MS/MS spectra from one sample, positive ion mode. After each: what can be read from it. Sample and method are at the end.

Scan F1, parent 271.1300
strong (>30%): 165.070 [C13H9+ loss of C2H11NaO3] 211.076 271.130 [C15H20NaO3+ precursor]
medium (5-30%): 91.054 [C7H7+ loss of C8H13NaO3] 101.060 [C5H9O2+ loss of C10H11NaO] 109.101 [C8H13+ loss of C7H7NaO3] 119.049 [C8H7O+ loss of C7H13NaO2] 127.112 [C8H15O+ loss of C7H5NaO2] 131.049 [C9H7O+ loss of C6H13NaO2] 131.085 [C10H11+ loss of C5H9NaO3] 145.101 [C11H13+ loss of C4H7NaO3] 153.070 [C12H9+ loss of C3H11NaO3] 155.086 [C12H11+ loss of C3H9NaO3] 167.034 169.101 [C13H13+ loss of C2H7NaO3] 171.117 [C13H15+ loss of C2H5NaO3] 173.133 [C13H17+ loss of C2H3NaO3] 183.081 [C13H11O+ loss of C2H9NaO2] 185.133 [C14H17+ loss of CH3NaO3] 193.064 197.133 [C15H17+ loss of H3NaO3] 211.149 212.083 221.061 225.128 225.164 239.070
weak (<5%): 141.070 [C11H9+ loss of C4H11NaO3]
Annotation: Ion formula C15H20NaO3+; adduct and structure open. Another ion of the same compound would help confirm this. Estimated probability 0.96. Retention 4.0 min.

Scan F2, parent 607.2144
strong (>30%): 410.134 [C21H23NaO7+•] 607.215 [C31H36NaO11+ precursor]
medium (5-30%): 232.070 [C11H13NaO4+•] 361.107 [C22H17O5+] 363.120 [C20H20NaO5+] 377.099 [C20H18NaO6+] 380.124 [C20H21NaO6+•] 381.129 392.123 [C21H21NaO6+•] 395.110 [C20H20NaO7+] 411.138
weak (<5%): 175.036 177.052 189.052 202.062 217.047 362.112 365.098 379.113 393.129 396.113 409.125 423.142 577.207
Annotation: C31H36NaO11+; most likely C31H36O11 as [M+Na]+. No structure assigned. Estimated probability 0.96. Retention 3.8 min.
Candidates for C31H36O11 [M+Na]+, with the chance of each: buddlenol B, COc1cc(C(O)C(CO)Oc2c(OC)cc(C3Oc4c(OC)cc(C=CCO)cc4C3CO)cc2OC)ccc1O 0.47; none of these 0.53

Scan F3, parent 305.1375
strong (>30%): 177.055 [C10H9O3+ loss of C7H12O2] 305.138 [C17H21O5+ precursor]
medium (5-30%): 137.023 [C7H5O3+ loss of C10H16O2] 189.055 [C11H9O3+ loss of C6H12O2] 203.070 [C12H11O3+ loss of C5H10O2] 259.133 [C16H19O3+ loss of CH2O2]
weak (<5%): 107.085 163.075 178.058 217.122 [C14H17O2+ loss of C3H4O3] 241.122
Annotation: Ion formula C17H21O5+; adduct and structure open. Estimated probability 1.00. Retention 3.8 min.

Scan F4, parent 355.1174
strong (>30%): 323.091 [C19H15O5+ loss of CH4O]
medium (5-30%): 224.083 234.067 235.076 [C16H11O2+ loss of C4H8O4] 277.086 [C18H13O3+ loss of C2H6O3] 294.088 295.096 [C18H15O4+ loss of C2H4O2] 305.081 [C19H13O4+ loss of CH6O2] 308.068 324.097 355.116 [C20H19O6+ precursor]
weak (<5%): 91.054 137.060 151.039 161.060 177.055 207.081 [C15H11O+ loss of C5H8O5] 249.091 [C17H13O2+ loss of C3H6O4] 252.078 263.070 264.077 267.101 280.072 293.080 309.076
Annotation: Ion formula C20H19O6+; adduct and structure open. Estimated probability 0.98. Retention 3.9 min.
Candidates for C20H18O6 [M+H]+, with the chance of each: COC1=C(c2ccc(O)cc2)C2(CO2)C(OC)(c2ccc(O)cc2)C1=O 0.10; none of these 0.90

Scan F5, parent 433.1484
strong (>30%): 181.049 [C9H9O4+] 221.081 [C12H13O4+]
medium (5-30%): 107.049 [C7H7O+] 137.060 [C8H9O2+] 161.060 [C10H9O2+] 167.070 [C9H11O3+] 182.053 193.086 [C11H13O3+] 233.081 [C13H13O4+] 249.075 [C13H13O5+ loss of C9H12O4] 403.138 [C21H23O8+ loss of CH2O]
weak (<5%): 123.044 133.065 183.065 189.055 207.065 277.086 404.141
Annotation: C22H25O9+; most likely C22H24O9 as [M+H]+. No structure assigned. Estimated probability 0.86. Retention 3.8 min.
Candidates for C22H24O9 [M+H]+, with the chance of each: C=C(C(=O)c1cc(OC)c(O)c(OC)c1)C(CO)C(=O)c1cc(OC)c(O)c(OC)c1 0.18; COc1cc(C2OC(=O)C3C(c4cc(OC)c(O)c(OC)c4)OCC23)cc(OC)c1O (in silico) 0.09; none of these 0.73

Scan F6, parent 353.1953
strong (>30%): 107.086 [C8H11+] 167.107 [C10H15O2+ loss of C9H14O4]
medium (5-30%): 121.101 [C9H13+] 141.091 [C8H13O2+] 149.096 [C10H13O+] 168.110 261.185 [C17H25O2+ loss of C2H4O4] 289.179 [C18H25O3+ loss of CH2O2 + H2O] 291.194 307.190 [C18H27O4+ loss of CH2O2] 335.185 [C19H27O5+ loss of H2O] 353.194 [C19H29O6+ precursor]
weak (<5%): 95.086 105.070 113.096 123.081 159.117 175.112 [C12H15O+ loss of C7H14O5] 237.112 245.189 271.169 308.193
Annotation: C19H29O6+; most likely C19H28O6 as [M+H]+. No structure assigned. Estimated probability 0.86. Retention 3.8 min.

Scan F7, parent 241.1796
strong (>30%): 71.086 [C5H11+ loss of C9H14O3] 99.080 [C6H11O+ loss of C8H14O2] 107.085 [C8H11+ loss of C6H14O3] 205.159 [C14H21O+ loss of 2 H2O] 223.169 [C14H23O2+ loss of H2O]
medium (5-30%): 67.055 [C5H7+ loss of C9H18O3] 79.055 [C6H7+ loss of C8H18O3] 81.034 [C5H5O+ loss of C9H20O2] 81.070 [C6H9+ loss of C8H16O3] 85.102 [C6H13+ loss of C8H12O3] 93.070 [C7H9+ loss of C7H16O3] 95.086 [C7H11+ loss of C7H14O3] 105.070 [C8H9+ loss of C6H16O3] 113.097 [C7H13O+ loss of C7H12O2] 119.086 [C9H11+ loss of C5H14O3] 121.102 [C9H13+ loss of C5H12O3] 135.081 145.102 [C11H13+ loss of C3H12O3] 157.102 [C12H13+ loss of C2H12O3] 159.118 [C12H15+ loss of C2H10O3] 163.148 [C12H19+ loss of C2H6O3] 171.081 171.117 [C13H15+ loss of CH10O3] 185.097 185.133 187.149 199.111 199.149
Annotation: Ion formula C14H25O3+; adduct and structure open. Estimated probability 0.99. Retention 4.0 min.

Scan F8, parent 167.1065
strong (>30%): 84.960 107.085 [C8H11+ loss of C2H4O2]
medium (5-30%): 79.054 [C6H7+ loss of C4H8O2] 93.070 [C7H9+ loss of C3H6O2] 102.970 108.089 121.101 [C9H13+ loss of CH2O2] 149.096 [C10H13O+ loss of H2O] 167.107 [C10H15O2+ precursor]
weak (<5%): 67.054 71.013 [C3H3O2+ loss of C7H12] 91.054 105.070 107.049 [C7H7O+ loss of C3H8O] 120.981 125.096 125.986 131.086 143.997
Annotation: Ion formula C10H15O2+; adduct and structure open. Estimated probability 1.00. Retention 3.8 min.

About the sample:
MS platform: Q Exactive
Preparation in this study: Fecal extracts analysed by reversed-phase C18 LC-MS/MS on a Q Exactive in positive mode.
Run type: medium control
Project: ONR Primary - Rat - fecal
Repository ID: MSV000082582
